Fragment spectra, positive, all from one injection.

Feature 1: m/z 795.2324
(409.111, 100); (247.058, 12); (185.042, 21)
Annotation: Ion formula C34H44NaO20+; adduct and structure open. Estimated probability 0.97. Observed at 239 s.
Assigned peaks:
- 185.042 = C6H10NaO5+
- 247.058 = C11H12NaO5+
- 409.111 = C17H22NaO10+

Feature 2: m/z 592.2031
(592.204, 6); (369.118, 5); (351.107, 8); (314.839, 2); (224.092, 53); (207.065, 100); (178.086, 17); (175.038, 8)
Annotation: C28H34NO13+; most likely C28H33NO13 as [M+H]+. No structure assigned. Class: Organooxygen compounds. Estimated probability 0.99. Observed at 243 s.
Assigned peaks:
- 175.038 = C10H7O3+
- 178.086 = C10H12NO2+
- 207.065 = C11H11O4+
- 224.092 = C11H14NO4+
- 351.107 = C17H19O8+
- 369.118 = C17H21O9+
- 592.204 = precursor

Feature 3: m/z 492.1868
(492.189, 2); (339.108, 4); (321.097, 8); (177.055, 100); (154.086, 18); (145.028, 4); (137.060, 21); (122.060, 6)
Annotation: C24H30NO10+; most likely C24H29NO10 as [M+H]+. No structure assigned. Estimated probability 0.95. Observed at 249 s.
Assigned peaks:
- 122.060 = C7H8NO+
- 137.060 = C8H9O2+
- 145.028 = C9H5O2+
- 154.086 = C8H12NO2+
- 177.055 = C10H9O3+
- 321.097 = C16H17O7+
- 492.189 = precursor

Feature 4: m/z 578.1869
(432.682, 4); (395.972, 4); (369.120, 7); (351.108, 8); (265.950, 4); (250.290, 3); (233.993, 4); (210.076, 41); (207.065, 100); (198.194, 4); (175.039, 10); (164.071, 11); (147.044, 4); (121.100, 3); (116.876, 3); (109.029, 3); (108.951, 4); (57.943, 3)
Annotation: C27H32NO13+; most likely C27H31NO13 as [M+H]+. No structure assigned. Class: Organooxygen compounds. Estimated probability 0.97. Observed at 243 s.
Assigned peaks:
- 164.071 = C9H10NO2+
- 175.039 = C10H7O3+
- 207.065 = C11H11O4+
- 210.076 = C10H12NO4+
- 351.108 = C17H19O8+
- 369.120 = C17H21O9+

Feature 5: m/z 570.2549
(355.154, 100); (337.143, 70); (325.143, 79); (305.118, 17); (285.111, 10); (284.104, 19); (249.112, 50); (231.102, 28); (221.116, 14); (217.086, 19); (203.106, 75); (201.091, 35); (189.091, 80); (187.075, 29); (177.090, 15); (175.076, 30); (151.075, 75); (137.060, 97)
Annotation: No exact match. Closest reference: Phillyrin, COc1ccc(C2OCC3C(c4ccc(OC5OC(CO)C(O)C(O)C5O)c(OC)c4)OCC23)cc1OC ([M+NH4]+ 552.2439), shifted by +18.0106 (+H2O). (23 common, 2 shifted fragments) Ion formula C27H40NO12+. The formula is firmer than the structure. Observed at 241 s.
Assigned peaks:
- 137.060 = C8H9O2+
- 151.075 = C9H11O2+
- 175.076 = C11H11O2+
- 177.090 = C11H13O2+
- 187.075 = C12H11O2+
- 189.091 = C12H13O2+
- 201.091 = C13H13O2+
- 203.106 = C13H15O2+
- 217.086 = C13H13O3+
- 231.102 = C14H15O3+
- 249.112 = C14H17O4+
- 284.104 = C17H16O4+•
- 305.118 = C20H17O3+

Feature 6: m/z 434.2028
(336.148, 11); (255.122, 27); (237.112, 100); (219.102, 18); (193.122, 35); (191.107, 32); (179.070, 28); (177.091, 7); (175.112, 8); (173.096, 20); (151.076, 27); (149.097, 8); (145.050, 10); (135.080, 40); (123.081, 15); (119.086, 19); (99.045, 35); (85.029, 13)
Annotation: C19H32NO10+; most likely C19H28O10 as [M+NH4]+. No structure assigned. Estimated probability 0.82. Observed at 232 s.
Assigned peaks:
- 85.029 = C4H5O2+
- 99.045 = C5H7O2+
- 119.086 = C9H11+
- 123.081 = C8H11O+
- 135.080 = C9H11O+
- 145.050 = C6H9O4+
- 149.097 = C10H13O+
- 151.076 = C9H11O2+
- 173.096 = C12H13O+
- 175.112 = C12H15O+
- 177.091 = C11H13O2+
- 179.070 = C10H11O3+
- 191.107 = C12H15O2+
- 193.122 = C12H17O2+
- 219.102 = C13H15O3+
- 237.112 = C13H17O4+
- 255.122 = C13H19O5+

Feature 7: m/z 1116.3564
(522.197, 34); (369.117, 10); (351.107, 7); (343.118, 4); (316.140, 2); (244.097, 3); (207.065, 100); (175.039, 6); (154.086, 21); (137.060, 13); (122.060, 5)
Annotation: No annotation. Observed at 249 s.

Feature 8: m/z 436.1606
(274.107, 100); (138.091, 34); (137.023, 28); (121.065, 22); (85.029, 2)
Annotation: Ion formula C21H26NO9+; adduct and structure open. Class: Organooxygen compounds. Estimated probability 1.00. Observed at 238 s.
Assigned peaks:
- 121.065 = C8H9O+
- 137.023 = C7H5O3+
- 138.091 = C8H12NO+
- 274.107 = C15H16NO4+

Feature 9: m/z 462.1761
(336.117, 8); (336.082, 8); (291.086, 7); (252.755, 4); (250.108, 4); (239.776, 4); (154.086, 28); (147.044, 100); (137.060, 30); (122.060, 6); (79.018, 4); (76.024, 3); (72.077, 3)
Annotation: C23H28NO9+; most likely C23H27NO9 as [M+H]+. No structure assigned. Class: Cinnamic acids and derivatives. Estimated probability 0.95. Observed at 243 s.
Possible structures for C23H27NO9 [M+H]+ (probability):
- NCCc1ccc(OC2OC(COC(=O)C=Cc3ccc(O)cc3)C(O)C(O)C2O)c(O)c1 (in silico): 0.05
- NCCc1ccc(O)c(OC2OC(COC(=O)C=Cc3ccc(O)cc3)C(O)C(O)C2O)c1 (in silico): 0.05
- something else: 0.90
Assigned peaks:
- 122.060 = C7H8NO+
- 137.060 = C8H9O2+
- 147.044 = C9H7O2+
- 154.086 = C8H12NO2+
- 291.086 = C15H15O6+

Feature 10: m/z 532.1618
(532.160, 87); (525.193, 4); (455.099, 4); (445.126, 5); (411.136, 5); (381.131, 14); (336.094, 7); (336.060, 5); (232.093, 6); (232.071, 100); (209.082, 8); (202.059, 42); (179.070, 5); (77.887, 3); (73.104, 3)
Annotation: C24H31NNaO9S+; most likely C24H31NO9S as [M+Na]+. No structure assigned. Estimated probability 0.91. Observed at 243 s.
Possible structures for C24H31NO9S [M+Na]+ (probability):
- COc1cc(C(SCC(N)C(=O)O)C(CO)Oc2c(OC)cc(C=CCO)cc2OC)ccc1O (in silico): 0.21
- something else: 0.79
Assigned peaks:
- 179.070 = C10H11O3+
- 202.059 = C10H11NaO3+•
- 209.082 = C11H13O4+
- 232.071 = C11H13NaO4+•
- 381.131 = C20H22NaO6+
- 532.160 = precursor

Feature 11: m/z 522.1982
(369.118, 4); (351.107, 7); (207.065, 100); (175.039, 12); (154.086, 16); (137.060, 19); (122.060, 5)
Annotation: C25H32NO11+; most likely C25H31NO11 as [M+H]+. No structure assigned. Estimated probability 0.99. Observed at 249 s.
Possible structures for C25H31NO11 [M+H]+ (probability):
- COc1cc(C=CC(=O)OCC2OC(Oc3cc(CCN)ccc3O)C(O)C(O)C2O)cc(OC)c1O (in silico): 0.13
- something else: 0.87
Assigned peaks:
- 122.060 = C7H8NO+
- 137.060 = C8H9O2+
- 154.086 = C8H12NO2+
- 175.039 = C10H7O3+
- 207.065 = C11H11O4+
- 351.107 = C17H19O8+

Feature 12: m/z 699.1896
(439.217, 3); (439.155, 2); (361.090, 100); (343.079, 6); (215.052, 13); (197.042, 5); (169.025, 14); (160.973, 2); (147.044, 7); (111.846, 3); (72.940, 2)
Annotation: Ion formula C32H36NaO16+; adduct and structure open. Estimated probability 1.00. Observed at 225 s.
Assigned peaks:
- 147.044 = C9H7O2+
- 169.025 = C9H6NaO2+
- 197.042 = C7H10NaO5+
- 215.052 = C7H12NaO6+
- 343.079 = C16H16NaO7+
- 361.090 = C16H18NaO8+

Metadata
Organism or sample type: Piper nigrum
Instrument: Orbitrap Fusion
Sample: material: leaf; setting: botanical garden, adult live plants
Title: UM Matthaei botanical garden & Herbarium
Keywords: Plant peptides
MassIVE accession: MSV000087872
